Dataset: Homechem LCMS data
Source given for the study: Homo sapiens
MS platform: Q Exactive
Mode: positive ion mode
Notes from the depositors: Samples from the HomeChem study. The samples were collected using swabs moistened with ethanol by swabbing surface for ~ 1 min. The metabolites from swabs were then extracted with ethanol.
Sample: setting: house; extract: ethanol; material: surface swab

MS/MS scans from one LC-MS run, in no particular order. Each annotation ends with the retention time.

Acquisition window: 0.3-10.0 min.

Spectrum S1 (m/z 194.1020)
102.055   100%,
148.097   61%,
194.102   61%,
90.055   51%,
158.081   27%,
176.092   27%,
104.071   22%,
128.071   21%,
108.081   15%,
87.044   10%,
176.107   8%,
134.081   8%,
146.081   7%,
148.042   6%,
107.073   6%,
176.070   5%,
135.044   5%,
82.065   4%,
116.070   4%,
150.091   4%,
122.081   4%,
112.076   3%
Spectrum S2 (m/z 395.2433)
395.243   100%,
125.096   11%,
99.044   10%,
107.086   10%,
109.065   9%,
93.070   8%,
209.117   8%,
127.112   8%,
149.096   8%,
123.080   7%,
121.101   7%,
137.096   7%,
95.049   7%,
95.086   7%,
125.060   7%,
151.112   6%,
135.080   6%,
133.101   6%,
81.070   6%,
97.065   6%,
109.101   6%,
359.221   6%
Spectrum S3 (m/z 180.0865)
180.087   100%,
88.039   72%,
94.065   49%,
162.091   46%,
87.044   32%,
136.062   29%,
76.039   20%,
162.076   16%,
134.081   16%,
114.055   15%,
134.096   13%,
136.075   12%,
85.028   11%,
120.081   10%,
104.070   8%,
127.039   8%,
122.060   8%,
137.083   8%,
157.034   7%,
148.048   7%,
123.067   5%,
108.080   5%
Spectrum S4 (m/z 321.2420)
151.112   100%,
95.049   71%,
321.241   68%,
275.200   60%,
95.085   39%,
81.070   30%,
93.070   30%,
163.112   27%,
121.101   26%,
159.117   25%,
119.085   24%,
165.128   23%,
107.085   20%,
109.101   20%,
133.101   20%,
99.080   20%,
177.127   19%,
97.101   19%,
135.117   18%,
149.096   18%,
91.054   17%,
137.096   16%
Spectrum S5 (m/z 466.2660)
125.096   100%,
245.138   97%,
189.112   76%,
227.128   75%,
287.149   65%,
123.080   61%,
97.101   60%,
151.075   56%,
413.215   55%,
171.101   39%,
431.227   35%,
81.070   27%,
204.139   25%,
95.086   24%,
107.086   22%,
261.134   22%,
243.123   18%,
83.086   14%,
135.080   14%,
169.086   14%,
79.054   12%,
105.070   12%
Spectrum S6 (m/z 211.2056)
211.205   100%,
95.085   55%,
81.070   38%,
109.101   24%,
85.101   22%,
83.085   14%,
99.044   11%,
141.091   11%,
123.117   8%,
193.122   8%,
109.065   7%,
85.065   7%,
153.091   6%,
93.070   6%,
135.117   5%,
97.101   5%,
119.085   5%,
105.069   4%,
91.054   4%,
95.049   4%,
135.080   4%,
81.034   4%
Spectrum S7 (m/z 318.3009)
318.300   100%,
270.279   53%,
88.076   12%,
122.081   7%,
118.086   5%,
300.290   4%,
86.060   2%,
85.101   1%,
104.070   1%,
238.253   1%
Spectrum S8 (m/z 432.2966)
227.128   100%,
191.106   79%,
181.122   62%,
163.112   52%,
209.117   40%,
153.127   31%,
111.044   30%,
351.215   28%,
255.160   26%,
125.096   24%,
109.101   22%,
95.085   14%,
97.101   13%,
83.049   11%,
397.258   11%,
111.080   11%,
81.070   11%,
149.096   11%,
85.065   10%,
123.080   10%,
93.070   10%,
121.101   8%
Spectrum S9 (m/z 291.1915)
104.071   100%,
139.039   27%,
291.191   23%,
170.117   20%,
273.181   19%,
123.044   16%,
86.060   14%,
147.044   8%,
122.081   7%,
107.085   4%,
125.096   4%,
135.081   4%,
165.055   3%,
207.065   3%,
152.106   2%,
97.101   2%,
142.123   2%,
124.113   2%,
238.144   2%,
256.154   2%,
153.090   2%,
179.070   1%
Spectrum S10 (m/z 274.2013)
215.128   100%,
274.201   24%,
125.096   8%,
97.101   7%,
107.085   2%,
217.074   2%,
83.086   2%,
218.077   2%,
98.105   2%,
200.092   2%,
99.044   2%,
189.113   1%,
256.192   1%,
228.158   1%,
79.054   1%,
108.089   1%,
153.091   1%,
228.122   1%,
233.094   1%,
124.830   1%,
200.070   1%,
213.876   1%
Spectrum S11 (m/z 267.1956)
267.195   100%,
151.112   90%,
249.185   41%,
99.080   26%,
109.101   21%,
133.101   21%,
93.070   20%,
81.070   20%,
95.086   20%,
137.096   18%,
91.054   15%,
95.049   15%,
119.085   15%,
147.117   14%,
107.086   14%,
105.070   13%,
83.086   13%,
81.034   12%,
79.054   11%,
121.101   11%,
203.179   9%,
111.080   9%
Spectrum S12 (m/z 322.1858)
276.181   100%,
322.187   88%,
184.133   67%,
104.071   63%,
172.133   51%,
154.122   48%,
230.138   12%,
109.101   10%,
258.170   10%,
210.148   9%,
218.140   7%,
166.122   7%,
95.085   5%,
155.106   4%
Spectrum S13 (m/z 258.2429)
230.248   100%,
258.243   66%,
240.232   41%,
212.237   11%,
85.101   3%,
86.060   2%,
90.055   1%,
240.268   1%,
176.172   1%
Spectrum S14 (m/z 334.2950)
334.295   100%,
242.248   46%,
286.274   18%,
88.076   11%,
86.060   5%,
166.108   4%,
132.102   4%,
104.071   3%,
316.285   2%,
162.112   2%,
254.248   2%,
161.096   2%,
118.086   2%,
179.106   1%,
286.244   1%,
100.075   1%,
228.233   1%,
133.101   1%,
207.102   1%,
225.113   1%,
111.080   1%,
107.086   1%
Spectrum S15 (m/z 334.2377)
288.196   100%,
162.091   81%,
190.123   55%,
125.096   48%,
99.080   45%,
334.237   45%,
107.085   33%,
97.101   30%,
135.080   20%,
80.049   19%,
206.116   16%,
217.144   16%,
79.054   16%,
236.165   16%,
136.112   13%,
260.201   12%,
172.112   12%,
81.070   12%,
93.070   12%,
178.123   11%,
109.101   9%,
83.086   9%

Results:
S1 (194.1020): Likely formula C7H15NO5 ([M+H]+, ion C7H16NO5+). Likely class: Carboxylic acids and derivatives. tR 0.4 min.
Peak formulas, by exact mass: m/z 82.065 C5H8N+; m/z 87.044 C4H7O2+; m/z 90.055 C3H8NO2+; m/z 102.055 C4H8NO2+ loss of C3H8O3; m/z 104.071 C4H10NO2+ loss of C3H6O3; m/z 116.070 C5H10NO2+ loss of C2H6O3; m/z 128.071 C6H10NO2+ loss of CH6O3; m/z 134.081 C5H12NO3+ loss of C2H4O2; m/z 146.081 C6H12NO3+ loss of CH4O2; m/z 148.097 C6H14NO3+ loss of CH2O2; m/z 158.081 C7H12NO3+ loss of 2 H2O; m/z 176.092 C7H14NO4+ loss of H2O; m/z 194.102 C7H16NO5+ (precursor)
S2 (395.2433): Ion formula probably C22H35O6+. Estimated probability 0.67. tR 3.8 min.
Peak formulas, by exact mass: m/z 81.070 C6H9+; m/z 93.070 C7H9+; m/z 95.049 C6H7O+; m/z 95.086 C7H11+; m/z 97.065 C6H9O+; m/z 99.044 C5H7O2+; m/z 107.086 C8H11+; m/z 109.065 C7H9O+; m/z 109.101 C8H13+; m/z 125.060 C7H9O2+; m/z 127.112 C8H15O+; m/z 133.101 C10H13+; m/z 137.096 C9H13O+; m/z 149.096 C10H13O+; m/z 151.112 C10H15O+; m/z 209.117 C12H17O3+; m/z 359.221 C22H31O4+ loss of 2 H2O; m/z 395.243 C22H35O6+ (precursor)
S3 (180.0865): Likely formula C6H13NO5 ([M+H]+, ion C6H14NO5+). tR 0.4 min.
Peak formulas, by exact mass: m/z 76.039 C2H6NO2+; m/z 85.028 C4H5O2+ loss of C2H9NO3; m/z 87.044 C4H7O2+ loss of C2H7NO3; m/z 88.039 C3H6NO2+ loss of C3H8O3; m/z 104.070 C4H10NO2+ loss of C2H4O3; m/z 114.055 C5H8NO2+ loss of CH6O3; m/z 127.039 C6H7O3+ loss of 2 H2O + NH3; m/z 134.081 C5H12NO3+ loss of CH2O2; m/z 162.076 C6H12NO4+ loss of H2O; m/z 180.087 C6H14NO5+ (precursor)
Chance of each structure for C6H13NO5 [M+H]+: Tricine, O=C(O)CNC(CO)(CO)CO: 0.24; 2-(2,3,4-trihydroxybutylamino)acetic acid, O=C(O)CNCC(O)C(O)CO: 0.12; not listed: 0.64
S4 (321.2420): Level 3: related to FA 18:3 ethyl ester, with +O -H2 (+13.9793 Da). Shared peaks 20, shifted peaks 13. Formula C20H32O3, [M+H]+. The link is tentative. tR 7.1 min.
Peak formulas, by exact mass: m/z 81.070 C6H9+; m/z 91.054 C7H7+; m/z 93.070 C7H9+; m/z 95.049 C6H7O+; m/z 95.085 C7H11+; m/z 97.101 C7H13+; m/z 107.085 C8H11+; m/z 109.101 C8H13+; m/z 119.085 C9H11+; m/z 133.101 C10H13+; m/z 135.117 C10H15+; m/z 137.096 C9H13O+; m/z 149.096 C10H13O+; m/z 151.112 C10H15O+; m/z 159.117 C12H15+; m/z 163.112 C11H15O+; m/z 165.128 C11H17O+; m/z 177.127 C12H17O+; m/z 275.200 C18H27O2+ loss of C2H6O; m/z 321.241 C20H33O3+ (precursor)
S5 (466.2660): Ion formula C21H40NO10+; adduct and structure open. Estimated probability 1.00. tR 3.8 min.
Peak formulas, by exact mass: m/z 79.054 C6H7+; m/z 81.070 C6H9+; m/z 83.086 C6H11+; m/z 95.086 C7H11+; m/z 97.101 C7H13+; m/z 105.070 C8H9+; m/z 107.086 C8H11+; m/z 151.075 C9H11O2+; m/z 169.086 C9H13O3+; m/z 171.101 C9H15O3+; m/z 189.112 C9H17O4+; m/z 204.139 C13H18NO+; m/z 227.128 C12H19O4+; m/z 243.123 C12H19O5+; m/z 245.138 C12H21O5+; m/z 261.134 C12H21O6+; m/z 287.149 C14H23O6+; m/z 413.215 C21H33O8+ loss of 2 H2O + NH3; m/z 431.227 C21H35O9+ loss of H2O + NH3
S6 (211.2056): Ion formula C14H27O+; adduct and structure open. Estimated probability 0.97. tR 5.9 min.
Peak formulas, by exact mass: m/z 81.070 C6H9+; m/z 83.085 C6H11+; m/z 85.065 C5H9O+; m/z 85.101 C6H13+; m/z 93.070 C7H9+; m/z 95.085 C7H11+; m/z 97.101 C7H13+; m/z 109.101 C8H13+; m/z 123.117 C9H15+ loss of C5H12O; m/z 211.205 C14H27O+ (precursor)
S7 (318.3009): Ion formula C18H40NO3+; adduct and structure open. tR 5.4 min.
Peak formulas, by exact mass: m/z 88.076 C4H10NO+; m/z 118.086 C5H12NO2+; m/z 122.081 C4H12NO3+; m/z 270.279 C17H36NO+ loss of CH4O2; m/z 300.290 C18H38NO2+ loss of H2O; m/z 318.300 C18H40NO3+ (precursor)
Chance of each structure for C18H39NO3 [M+H]+: N,N-bis(2-hydroxyethyl)tetradecan-1-amine oxide, CCCCCCCCCCCCCC[N+]([O-])(CCO)CCO: 0.27; not listed: 0.73
S8 (432.2966): Likely formula C22H38O7 ([M+NH4]+, ion C22H42NO7+). tR 5.6 min.
Peak formulas, by exact mass: m/z 81.070 C6H9+; m/z 83.049 C5H7O+; m/z 85.065 C5H9O+; m/z 93.070 C7H9+; m/z 95.085 C7H11+; m/z 97.101 C7H13+; m/z 109.101 C8H13+; m/z 111.044 C6H7O2+; m/z 111.080 C7H11O+; m/z 149.096 C10H13O+; m/z 153.127 C10H17O+; m/z 163.112 C11H15O+; m/z 181.122 C11H17O2+; m/z 191.106 C12H15O2+; m/z 209.117 C12H17O3+; m/z 227.128 C12H19O4+; m/z 255.160 C14H23O4+; m/z 397.258 C22H37O6+ loss of H2O + NH3
S9 (291.1915): C13H27N2O5+ fits the precursor and fragments; [M+H]+ of C13H26N2O5. Structure not assigned. tR 1.3 min.
Peak formulas, by exact mass: m/z 86.060 C4H8NO+; m/z 104.071 C4H10NO2+; m/z 107.085 C8H11+; m/z 122.081 C4H12NO3+; m/z 123.044 C7H7O2+; m/z 139.039 C7H7O3+; m/z 147.044 C9H7O2+; m/z 170.117 C9H16NO2+; m/z 273.181 C13H25N2O4+ loss of H2O; m/z 291.191 C13H27N2O5+ (precursor)
S10 (274.2013): Likely formula C14H28NO4 ([M]+, ion C14H28NO4+). Likely class: Organonitrogen compounds. Estimated probability 0.95. tR 2.7 min.
Peak formulas, by exact mass: m/z 97.101 C7H13+; m/z 215.128 C11H19O4+ loss of C3H9N; m/z 274.201 C14H28NO4+ (precursor)
Chance of each structure for C14H28NO4 [M]+: 2-(8-carboxyoctanoyloxy)ethyl-trimethylazanium, C[N+](C)(C)CCOC(=O)CCCCCCCC(=O)O (in silico): 0.21; not listed: 0.79
S11 (267.1956): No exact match. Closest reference: FA 18:3;O ([M+H]+ 295.2268), shifted by -28.0313 (-C2H4). (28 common, 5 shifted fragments) That gives C16H26O3 ([M+H]+). Treat the relationship as a lead only. tR 5.0 min.
Peak formulas, by exact mass: m/z 79.054 C6H7+; m/z 81.034 C5H5O+; m/z 81.070 C6H9+; m/z 83.086 C6H11+; m/z 91.054 C7H7+; m/z 93.070 C7H9+; m/z 95.049 C6H7O+; m/z 95.086 C7H11+; m/z 99.080 C6H11O+; m/z 105.070 C8H9+; m/z 107.086 C8H11+; m/z 109.101 C8H13+; m/z 111.080 C7H11O+; m/z 119.085 C9H11+; m/z 133.101 C10H13+; m/z 137.096 C9H13O+; m/z 147.117 C11H15+; m/z 151.112 C10H15O+; m/z 249.185 C16H25O2+ loss of H2O; m/z 267.195 C16H27O3+ (precursor)
S12 (322.1858): Likely formula C14H27NO7 ([M+H]+, ion C14H28NO7+). Likely class: Carboxylic acids and derivatives. Estimated probability 0.92. tR 1.0 min.
Peak formulas, by exact mass: m/z 95.085 C7H11+; m/z 104.071 C4H10NO2+; m/z 109.101 C8H13+; m/z 154.122 C9H16NO+; m/z 155.106 C9H15O2+; m/z 166.122 C10H16NO+; m/z 172.133 C9H18NO2+; m/z 184.133 C10H18NO2+; m/z 210.148 C12H20NO2+; m/z 218.140 C10H20NO4+; m/z 230.138 C11H20NO4+ loss of C3H8O3; m/z 258.170 C13H24NO4+ loss of CH2O2 + H2O; m/z 276.181 C13H26NO5+ loss of CH2O2; m/z 322.187 C14H28NO7+ (precursor)
Chance of each structure for C14H27NO7 [M+H]+: O=C(O)CCCCCCCC(NCC(O)C(O)CO)C(=O)O (in silico): 0.22; not listed: 0.78
S13 (258.2429): Likely formula C15H31NO2 ([M+H]+, ion C15H32NO2+). tR 5.9 min.
Peak formulas, by exact mass: m/z 212.237 C14H30N+ loss of CH2O2; m/z 230.248 C14H32NO+ loss of CO; m/z 240.232 C15H30NO+ loss of H2O; m/z 258.243 C15H32NO2+ (precursor)
S14 (334.2950): Ion formula C18H40NO4+; adduct and structure open. Likely class: Organonitrogen compounds. Estimated probability 0.99. tR 4.8 min.
Peak formulas, by exact mass: m/z 86.060 C4H8NO+; m/z 88.076 C4H10NO+; m/z 104.071 C4H10NO2+; m/z 132.102 C6H14NO2+; m/z 162.112 C7H16NO3+; m/z 166.108 C6H16NO4+; m/z 242.248 C15H32NO+ loss of C3H8O3; m/z 254.248 C16H32NO+ loss of C2H8O3; m/z 286.274 C17H36NO2+ loss of CH4O2; m/z 316.285 C18H38NO3+ loss of H2O; m/z 334.295 C18H40NO4+ (precursor)
S15 (334.2377): Likely formula C20H31NO3 ([M+H]+, ion C20H32NO3+). tR 6.8 min.
Peak formulas, by exact mass: m/z 79.054 C6H7+; m/z 80.049 C5H6N+; m/z 81.070 C6H9+; m/z 83.086 C6H11+; m/z 93.070 C7H9+; m/z 97.101 C7H13+; m/z 99.080 C6H11O+; m/z 107.085 C8H11+; m/z 109.101 C8H13+; m/z 136.112 C9H14N+; m/z 162.091 C10H12NO+; m/z 172.112 C12H14N+; m/z 178.123 C11H16NO+; m/z 190.123 C12H16NO+; m/z 260.201 C17H26NO+ loss of C3H6O2; m/z 288.196 C18H26NO2+ loss of C2H6O; m/z 334.237 C20H32NO3+ (precursor)
